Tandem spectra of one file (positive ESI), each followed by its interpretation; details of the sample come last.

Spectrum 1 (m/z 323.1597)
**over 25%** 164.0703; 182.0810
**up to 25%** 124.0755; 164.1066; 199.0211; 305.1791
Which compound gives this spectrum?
Ion formula probably C16H23N2O5+. Estimated probability 0.51. Retention 9.9 min.
Assigned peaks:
  182.0810 = C9H12NO3+ (C7H11NO2 lost)
  164.0703 = C9H10NO2+ (C7H13NO3 lost)
  124.0755 = C7H10NO+ (C9H13NO4 lost)

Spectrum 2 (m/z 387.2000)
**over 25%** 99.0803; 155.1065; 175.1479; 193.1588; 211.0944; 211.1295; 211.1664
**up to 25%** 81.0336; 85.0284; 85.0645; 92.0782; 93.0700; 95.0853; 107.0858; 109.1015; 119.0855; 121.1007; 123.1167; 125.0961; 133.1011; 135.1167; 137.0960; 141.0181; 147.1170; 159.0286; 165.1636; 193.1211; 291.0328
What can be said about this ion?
Ion formula C19H31O8+; adduct and structure open. Estimated probability 0.99. Retention 10.1 min.
Assigned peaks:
  193.1588 = C13H21O+ (C6H10O7 lost)
  193.1211 = C12H17O2+ (C7H14O6 lost)
  175.1479 = C13H19+
  165.1636 = C12H21+
  159.0286 = C6H7O5+
  155.1065 = C9H15O2+
  147.1170 = C11H15+
  141.0181 = C6H5O4+
  137.0960 = C9H13O+
  135.1167 = C10H15+
  133.1011 = C10H13+
  125.0961 = C8H13O+
  123.1167 = C9H15+
  121.1007 = C9H13+
  119.0855 = C9H11+
  109.1015 = C8H13+
  107.0858 = C8H11+
  99.0803 = C6H11O+
  95.0853 = C7H11+
  93.0700 = C7H9+
  85.0645 = C5H9O+
  85.0284 = C4H5O2+
  81.0336 = C5H5O+

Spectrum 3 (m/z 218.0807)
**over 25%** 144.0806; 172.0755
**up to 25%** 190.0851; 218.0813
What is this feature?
Likely formula C12H11NO3 ([M+H]+, ion C12H12NO3+). Estimated probability 0.91. Retention 10.0 min.
Assigned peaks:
  218.0813 = C12H12NO3+ (precursor)
  172.0755 = C11H10NO+ (CH2O2 lost)
  144.0806 = C10H10N+ (C2H2O3 lost)

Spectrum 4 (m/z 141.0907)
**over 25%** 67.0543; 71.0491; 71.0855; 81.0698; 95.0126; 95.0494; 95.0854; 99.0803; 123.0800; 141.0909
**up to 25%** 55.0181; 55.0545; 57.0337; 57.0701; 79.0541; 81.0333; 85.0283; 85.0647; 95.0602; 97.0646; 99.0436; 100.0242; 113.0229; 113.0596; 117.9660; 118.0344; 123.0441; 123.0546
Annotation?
Ion formula C8H13O2+; adduct and structure open. Possibly formed in the source. Estimated probability 1.00. Retention 10.0 min.
Assigned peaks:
  141.0909 = C8H13O2+ (precursor)
  123.0800 = C8H11O+ (H2O lost)
  113.0596 = C6H9O2+ (C2H4 lost)
  99.0803 = C6H11O+ (C2H2O lost)
  99.0436 = C5H7O2+ (C3H6 lost)
  95.0854 = C7H11+ (CH2O2 lost)
  95.0494 = C6H7O+ (C2H6O lost)
  85.0647 = C5H9O+ (C3H4O lost)
  85.0283 = C4H5O2+ (C4H8 lost)
  81.0698 = C6H9+ (C2H4O2 lost)
  81.0333 = C5H5O+ (C3H8O lost)
  79.0541 = C6H7+ (C2H6O2 lost)
  71.0855 = C5H11+ (C3H2O2 lost)
  71.0491 = C4H7O+ (C4H6O lost)
  67.0543 = C5H7+ (C3H6O2 lost)
  57.0701 = C4H9+ (C4H4O2 lost)
  57.0337 = C3H5O+ (C5H8O lost)
  55.0545 = C4H7+ (C4H6O2 lost)
  55.0181 = C3H3O+ (C5H10O lost)

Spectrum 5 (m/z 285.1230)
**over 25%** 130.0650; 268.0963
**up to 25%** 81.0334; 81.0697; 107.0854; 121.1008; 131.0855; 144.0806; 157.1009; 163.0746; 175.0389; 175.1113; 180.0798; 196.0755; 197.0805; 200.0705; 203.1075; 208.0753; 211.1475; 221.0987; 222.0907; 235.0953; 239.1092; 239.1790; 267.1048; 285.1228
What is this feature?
[M+H]+ of C16H16N2O3; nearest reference O=C(O)C(Cc1c[nH]c2ccccc12)NCc1ccco1, or a close isomer. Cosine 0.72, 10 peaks. Retention 10.1 min.
Assigned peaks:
  285.1228 = C16H17N2O3+ (precursor)
  268.0963 = C16H14NO3+ (NH3 lost)
  222.0907 = C15H12NO+ (CH5NO2 lost)
  208.0753 = C14H10NO+ (C2H7NO2 lost)
  200.0705 = C12H10NO2+ (C4H7NO lost)
  196.0755 = C13H10NO+ (C3H7NO2 lost)
  180.0798 = C13H10N+ (C3H7NO3 lost)
  144.0806 = C10H10N+ (C6H7NO3 lost)
  130.0650 = C9H8N+ (C7H9NO3 lost)
  81.0334 = C5H5O+

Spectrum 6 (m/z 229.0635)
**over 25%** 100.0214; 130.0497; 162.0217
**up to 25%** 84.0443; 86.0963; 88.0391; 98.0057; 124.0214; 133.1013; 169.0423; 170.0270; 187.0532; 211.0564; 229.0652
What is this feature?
Likely formula C9H12N2O3S ([M+H]+, ion C9H13N2O3S+). Class: Carboxylic acids and derivatives. Estimated probability 0.93. Retention 9.9 min.
Assigned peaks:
  229.0652 = C9H13N2O3S+ (precursor)
  187.0532 = C7H11N2O2S+ (C2H2O lost)
  170.0270 = C7H8NO2S+ (C2H5NO lost)
  169.0423 = C7H9N2OS+ (C2H4O2 lost)
  162.0217 = C5H8NO3S+ (C4H5N lost)
  130.0497 = C5H8NO3+ (C4H5NS lost)
  100.0214 = C4H6NS+ (C5H7NO3 lost)
  98.0057 = C4H4NS+ (C5H9NO3 lost)
  88.0391 = C3H6NO2+ (C6H7NOS lost)
  84.0443 = C4H6NO+ (C5H7NO2S lost)
Candidates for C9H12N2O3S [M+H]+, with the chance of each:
  CC(=O)NC(CSc1ccc[nH]1)C(=O)O (in silico), p=0.19
  something else, p=0.81

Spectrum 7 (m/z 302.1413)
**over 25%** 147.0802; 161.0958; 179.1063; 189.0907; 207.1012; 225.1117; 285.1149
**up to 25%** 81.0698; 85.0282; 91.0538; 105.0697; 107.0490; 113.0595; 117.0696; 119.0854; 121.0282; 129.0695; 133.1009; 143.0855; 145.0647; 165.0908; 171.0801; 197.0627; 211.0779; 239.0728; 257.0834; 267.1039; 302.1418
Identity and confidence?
Ion formula C14H24NO4S+; adduct and structure open. Estimated probability 0.92. Retention 10.0 min.
Assigned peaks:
  302.1418 = C14H24NO4S+ (precursor)
  285.1149 = C14H21O4S+ (NH3 lost)
  267.1039 = C14H19O3S+ (H2O + NH3 lost)
  257.0834 = C12H17O4S+ (C2H7N lost)
  239.0728 = C12H15O3S+ (C2H9NO lost)
  225.1117 = C12H17O4+ (C2H7NS lost)
  211.0779 = C11H15O2S+ (C3H9NO2 lost)
  207.1012 = C12H15O3+ (C2H9NOS lost)
  197.0627 = C10H13O2S+ (C4H11NO2 lost)
  189.0907 = C12H13O2+ (C2H11NO2S lost)
  179.1063 = C11H15O2+ (C3H9NO2S lost)
  171.0801 = C12H11O+ (C2H13NO3S lost)
  165.0908 = C10H13O2+ (C4H11NO2S lost)
  161.0958 = C11H13O+ (C3H11NO3S lost)
  147.0802 = C10H11O+ (C4H13NO3S lost)
  145.0647 = C10H9O+ (C4H15NO3S lost)
  143.0855 = C11H11+ (C3H13NO4S lost)
  133.1009 = C10H13+ (C4H11NO4S lost)
  129.0695 = C10H9+ (C4H15NO4S lost)
  121.0282 = C7H5O2+ (C7H19NO2S lost)
  119.0854 = C9H11+ (C5H13NO4S lost)
  117.0696 = C9H9+ (C5H15NO4S lost)
  113.0595 = C6H9O2+ (C8H15NO2S lost)
  107.0490 = C7H7O+ (C7H17NO3S lost)
  105.0697 = C8H9+ (C6H15NO4S lost)
  91.0538 = C7H7+
  85.0282 = C4H5O2+
  81.0698 = C6H9+

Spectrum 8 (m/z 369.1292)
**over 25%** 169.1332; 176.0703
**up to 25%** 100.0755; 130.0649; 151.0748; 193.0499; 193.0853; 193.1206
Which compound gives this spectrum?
Likely formula C16H17NO8 ([M+NH4]+, ion C16H21N2O8+). Estimated probability 0.99. Retention 10.0 min.
Assigned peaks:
  193.0853 = C11H13O3+ (C5H8N2O5 lost)
  176.0703 = C10H10NO2+ (C6H11NO6 lost)
  169.1332 = C9H17N2O+ (C7H4O7 lost)
  130.0649 = C9H8N+
  100.0755 = C5H10NO+
Candidates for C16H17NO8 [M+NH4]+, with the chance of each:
  Indolylacetylglucuronide, O=C(Cc1c[nH]c2ccccc12)OC1OC(C(=O)O)C(O)C(O)C1O, p=0.18
  O=C(O)Cc1cn(C2OC(C(=O)O)C(O)C(O)C2O)c2ccccc12 (in silico), p=0.04
  something else, p=0.78

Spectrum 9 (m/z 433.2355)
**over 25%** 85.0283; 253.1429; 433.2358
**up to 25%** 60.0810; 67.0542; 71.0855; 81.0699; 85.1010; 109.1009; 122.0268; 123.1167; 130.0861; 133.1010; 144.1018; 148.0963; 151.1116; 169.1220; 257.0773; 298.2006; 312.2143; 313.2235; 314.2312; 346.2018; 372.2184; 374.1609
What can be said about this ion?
Likely formula C20H36N2O6S ([M+H]+, ion C20H37N2O6S+). Estimated probability 0.92. Retention 9.9 min.
Assigned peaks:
  433.2358 = C20H37N2O6S+ (precursor)
  372.2184 = C19H34NO4S+ (CH3NO2 lost)
  314.2312 = C17H32NO4+ (C3H5NO2S lost)
  298.2006 = C16H28NO4+ (C4H9NO2S lost)
  257.0773 = C10H13N2O6+ (C10H24S lost)
  253.1429 = C14H21O4+ (C6H16N2O2S lost)
  169.1220 = C10H17O2+
  151.1116 = C10H15O+
  148.0963 = C6H14NO3+
  144.1018 = C7H14NO2+
  133.1010 = C10H13+
  130.0861 = C6H12NO2+
  123.1167 = C9H15+
  122.0268 = C3H8NO2S+
  109.1009 = C8H13+
  85.0283 = C4H5O2+
  81.0699 = C6H9+
  60.0810 = C3H10N+
Candidates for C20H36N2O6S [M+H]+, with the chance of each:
  CCCCCC=CC(CC(=O)OC(CC(=O)[O-])C[N+](C)(C)C)SCC(N)C(=O)O (in silico), p=0.14
  CCCCCC=CC(CC(=O)OC(CCC(=O)[O-])[N+](C)(C)C)SCC(N)C(=O)O (in silico), p=0.03
  something else, p=0.83

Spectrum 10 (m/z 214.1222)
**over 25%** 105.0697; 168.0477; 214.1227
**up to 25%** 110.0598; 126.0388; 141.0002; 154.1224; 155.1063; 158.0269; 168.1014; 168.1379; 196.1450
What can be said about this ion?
Ion formula C14H16NO+; adduct and structure open. Estimated probability 0.93. Retention 10.1 min.
Assigned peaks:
  214.1227 = C14H16NO+ (precursor)
  105.0697 = C8H9+ (C6H7NO lost)

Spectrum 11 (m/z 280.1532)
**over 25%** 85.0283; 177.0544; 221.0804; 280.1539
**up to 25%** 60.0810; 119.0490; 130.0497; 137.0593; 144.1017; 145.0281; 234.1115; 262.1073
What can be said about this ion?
Ion formula C15H22NO4+; adduct and structure open. Estimated probability 1.00. Retention 10.0 min.
Assigned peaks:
  280.1539 = C15H22NO4+ (precursor)
  221.0804 = C12H13O4+ (C3H9N lost)
  177.0544 = C10H9O3+ (C5H13NO lost)
  145.0281 = C9H5O2+ (C6H17NO2 lost)
  137.0593 = C8H9O2+ (C7H13NO2 lost)
  119.0490 = C8H7O+ (C7H15NO3 lost)
  85.0283 = C4H5O2+ (C11H17NO2 lost)
  60.0810 = C3H10N+

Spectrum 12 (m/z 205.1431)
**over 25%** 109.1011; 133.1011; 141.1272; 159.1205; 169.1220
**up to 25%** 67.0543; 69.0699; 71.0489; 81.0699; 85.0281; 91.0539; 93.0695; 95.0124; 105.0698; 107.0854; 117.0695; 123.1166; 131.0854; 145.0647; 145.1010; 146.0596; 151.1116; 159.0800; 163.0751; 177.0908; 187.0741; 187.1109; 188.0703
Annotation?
Likely formula C10H20O4 ([M+H]+, ion C10H21O4+). Estimated probability 0.95. Retention 10.1 min.
Assigned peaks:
  169.1220 = C10H17O2+ (2 H2O lost)
  151.1116 = C10H15O+ (3 H2O lost)
  141.1272 = C9H17O+ (CH2O2 + H2O lost)
  133.1011 = C10H13+ (H8O4 lost)
  123.1166 = C9H15+ (CH6O4 lost)
  117.0695 = C9H9+ (CH12O4 lost)
  109.1011 = C8H13+ (C2H8O4 lost)
  107.0854 = C8H11+ (C2H10O4 lost)
  105.0698 = C8H9+ (C2H12O4 lost)
  93.0695 = C7H9+ (C3H12O4 lost)
  91.0539 = C7H7+ (C3H14O4 lost)
  85.0281 = C4H5O2+ (C6H16O2 lost)
  81.0699 = C6H9+ (C4H12O4 lost)
  71.0489 = C4H7O+ (C6H14O3 lost)
  69.0699 = C5H9+ (C5H12O4 lost)
  67.0543 = C5H7+ (C5H14O4 lost)

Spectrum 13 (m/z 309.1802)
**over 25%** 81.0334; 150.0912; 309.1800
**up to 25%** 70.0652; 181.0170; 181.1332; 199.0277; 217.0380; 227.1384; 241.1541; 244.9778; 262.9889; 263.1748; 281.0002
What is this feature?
Likely formula C16H24N2O4 ([M+H]+, ion C16H25N2O4+). Class: Carboxylic acids and derivatives. Estimated probability 0.91. Retention 9.9 min.
Assigned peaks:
  309.1800 = C16H25N2O4+ (precursor)
  241.1541 = C12H21N2O3+ (C4H4O lost)
  150.0912 = C9H12NO+ (C7H13NO3 lost)
  81.0334 = C5H5O+
Candidates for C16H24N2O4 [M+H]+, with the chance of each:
  CCC(C)C(NC(=O)C1CCCN1Cc1ccco1)C(=O)O (in silico), p=0.07
  CC(C)CC(NC(=O)C1CCCN1Cc1ccco1)C(=O)O (in silico), p=0.04
  something else, p=0.89

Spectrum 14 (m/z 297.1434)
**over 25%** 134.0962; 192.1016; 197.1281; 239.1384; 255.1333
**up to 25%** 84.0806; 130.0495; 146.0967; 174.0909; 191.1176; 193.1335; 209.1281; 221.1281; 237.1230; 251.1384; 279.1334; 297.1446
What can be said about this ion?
Likely formula C14H20N2O5 ([M+H]+, ion C14H21N2O5+). Class: Carboxylic acids and derivatives. Estimated probability 0.99. Retention 9.9 min.
Assigned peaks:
  297.1446 = C14H21N2O5+ (precursor)
  279.1334 = C14H19N2O4+ (H2O lost)
  255.1333 = C12H19N2O4+ (C2H2O lost)
  251.1384 = C13H19N2O3+ (CH2O2 lost)
  239.1384 = C12H19N2O3+ (C2H2O2 lost)
  221.1281 = C12H17N2O2+ (C2H4O3 lost)
  209.1281 = C11H17N2O2+ (C3H4O3 lost)
  197.1281 = C10H17N2O2+ (C4H4O3 lost)
  192.1016 = C11H14NO2+ (C3H7NO3 lost)
  191.1176 = C11H15N2O+ (C3H6O4 lost)
  134.0962 = C9H12N+ (C5H9NO5 lost)
Candidates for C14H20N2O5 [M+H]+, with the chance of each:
  CC(=O)NC(CCCCn1cccc1C(=O)CO)C(=O)O (in silico), p=0.11
  CC(=O)NC(CCCCn1c(C=O)ccc1CO)C(=O)O (in silico), p=0.03
  something else, p=0.86

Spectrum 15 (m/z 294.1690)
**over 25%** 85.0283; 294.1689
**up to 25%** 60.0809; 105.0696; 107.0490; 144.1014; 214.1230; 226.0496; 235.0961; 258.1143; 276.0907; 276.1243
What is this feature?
Ion formula C16H24NO4+; adduct and structure open. Class: Fatty Acyls. Estimated probability 1.00. Retention 10.1 min.
Assigned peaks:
  294.1689 = C16H24NO4+ (precursor)
  235.0961 = C13H15O4+ (C3H9N lost)
  105.0696 = C8H9+ (C8H15NO4 lost)
  85.0283 = C4H5O2+
  60.0809 = C3H10N+

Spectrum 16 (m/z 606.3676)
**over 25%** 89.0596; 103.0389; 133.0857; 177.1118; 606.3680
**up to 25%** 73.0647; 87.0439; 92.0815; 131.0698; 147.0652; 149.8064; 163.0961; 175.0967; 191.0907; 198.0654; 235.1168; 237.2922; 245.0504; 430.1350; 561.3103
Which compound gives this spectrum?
Likely formula C26H52O14 ([M+NH4]+, ion C26H56NO14+). Estimated probability 0.97. Retention 10.0 min.
Assigned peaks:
  606.3680 = C26H56NO14+ (precursor)
  561.3103 = C24H49O14+ (C2H7N lost)
  245.0504 = C6H13O10+
  235.1168 = C10H19O6+
  191.0907 = C8H15O5+
  177.1118 = C8H17O4+
  175.0967 = C8H15O4+
  163.0961 = C7H15O4+
  147.0652 = C6H11O4+
  133.0857 = C6H13O3+
  131.0698 = C6H11O3+
  103.0389 = C4H7O3+
  89.0596 = C4H9O2+
  87.0439 = C4H7O2+
  73.0647 = C4H9O+
Candidates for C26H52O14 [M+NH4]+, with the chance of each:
  CCOC(=O)COCCOCCOCCOCCOCCOCCOCCOCCOCCOCCOCCO (in silico), p=0.11
  COC(=O)CCOCCOCCOCCOCCOCCOCCOCCOCCOCCOCCOCCO, p=0.06
  something else, p=0.83

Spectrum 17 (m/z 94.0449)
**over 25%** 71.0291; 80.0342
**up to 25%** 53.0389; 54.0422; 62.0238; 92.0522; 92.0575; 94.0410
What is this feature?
Unassigned. Retention 10.1 min.

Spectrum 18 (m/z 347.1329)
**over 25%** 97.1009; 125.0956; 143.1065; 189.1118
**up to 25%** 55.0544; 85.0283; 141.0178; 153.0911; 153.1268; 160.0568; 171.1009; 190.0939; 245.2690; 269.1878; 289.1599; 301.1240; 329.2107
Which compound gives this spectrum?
Ion formula C15H23O9+; adduct and structure open. Estimated probability 0.97. Retention 9.8 min.
Assigned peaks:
  189.1118 = C9H17O4+ (C6H6O5 lost)
  171.1009 = C9H15O3+ (C6H8O6 lost)
  153.1268 = C10H17O+ (C5H6O8 lost)
  153.0911 = C9H13O2+ (C6H10O7 lost)
  143.1065 = C8H15O2+
  141.0178 = C6H5O4+
  125.0956 = C8H13O+
  97.1009 = C7H13+
  85.0283 = C4H5O2+
  55.0544 = C4H7+
Candidates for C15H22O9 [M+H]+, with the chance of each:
  O=C(O)CCCCCCCC(=O)OCC(O)C1OC(=O)C(O)=C1O, p=0.18
  something else, p=0.82

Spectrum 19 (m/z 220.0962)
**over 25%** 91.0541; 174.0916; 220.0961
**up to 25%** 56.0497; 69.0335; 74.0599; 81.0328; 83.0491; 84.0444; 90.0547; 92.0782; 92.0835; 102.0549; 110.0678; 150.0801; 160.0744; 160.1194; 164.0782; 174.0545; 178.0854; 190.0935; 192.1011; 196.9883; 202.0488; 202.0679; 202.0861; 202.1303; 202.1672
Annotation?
Ion formula C12H14NO3+; adduct and structure open. Class: Carboxylic acids and derivatives. Estimated probability 1.00. Retention 10.0 min.
Assigned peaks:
  220.0961 = C12H14NO3+ (precursor)
  202.0861 = C12H12NO2+ (H2O lost)
  192.1011 = C11H14NO2+ (CO lost)
  178.0854 = C10H12NO2+ (C2H2O lost)
  174.0916 = C11H12NO+ (CH2O2 lost)
  174.0545 = C10H8NO2+ (C2H6O lost)
  102.0549 = C4H8NO2+ (C8H6O lost)
  91.0541 = C7H7+ (C5H7NO3 lost)
  90.0547 = C3H8NO2+ (C9H6O lost)
  84.0444 = C4H6NO+ (C8H8O2 lost)
  83.0491 = C5H7O+ (C7H7NO2 lost)
  74.0599 = C3H8NO+ (C9H6O2 lost)
  69.0335 = C4H5O+ (C8H9NO2 lost)
  56.0497 = C3H6N+ (C9H8O3 lost)

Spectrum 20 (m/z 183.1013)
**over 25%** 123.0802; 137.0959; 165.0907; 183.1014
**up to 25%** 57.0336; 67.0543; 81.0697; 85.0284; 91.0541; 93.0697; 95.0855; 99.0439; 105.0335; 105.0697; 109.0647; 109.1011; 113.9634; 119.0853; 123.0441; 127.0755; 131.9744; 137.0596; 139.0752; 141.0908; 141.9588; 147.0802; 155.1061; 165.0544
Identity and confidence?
Ion formula C10H15O3+; adduct and structure open. Estimated probability 1.00. Retention 10.1 min.
Assigned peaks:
  183.1014 = C10H15O3+ (precursor)
  165.0907 = C10H13O2+ (H2O lost)
  155.1061 = C9H15O2+ (CO lost)
  147.0802 = C10H11O+ (2 H2O lost)
  141.0908 = C8H13O2+ (C2H2O lost)
  139.0752 = C8H11O2+ (C2H4O lost)
  137.0959 = C9H13O+ (CH2O2 lost)
  137.0596 = C8H9O2+ (C2H6O lost)
  127.0755 = C7H11O2+ (C3H4O lost)
  123.0802 = C8H11O+ (C2H4O2 lost)
  123.0441 = C7H7O2+ (C3H8O lost)
  119.0853 = C9H11+ (CH2O2 + H2O lost)
  109.1011 = C8H13+ (C2H2O3 lost)
  109.0647 = C7H9O+ (C3H6O2 lost)
  105.0697 = C8H9+ (C2H6O3 lost)
  105.0335 = C7H5O+ (C3H10O2 lost)
  99.0439 = C5H7O2+ (C5H8O lost)
  95.0855 = C7H11+ (C3H4O3 lost)
  93.0697 = C7H9+ (C3H6O3 lost)
  91.0541 = C7H7+ (C3H8O3 lost)
  85.0284 = C4H5O2+ (C6H10O lost)
  81.0697 = C6H9+ (C4H6O3 lost)
  67.0543 = C5H7+ (C5H8O3 lost)
  57.0336 = C3H5O+ (C7H10O2 lost)

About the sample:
Species: Homo sapiens
Preparation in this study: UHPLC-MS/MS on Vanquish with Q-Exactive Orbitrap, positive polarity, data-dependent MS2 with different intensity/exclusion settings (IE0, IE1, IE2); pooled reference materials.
This injection: method: LC-MS/MS positive, data-dependent MS2 setting IE2; treatment: smokers; material: urine
Study: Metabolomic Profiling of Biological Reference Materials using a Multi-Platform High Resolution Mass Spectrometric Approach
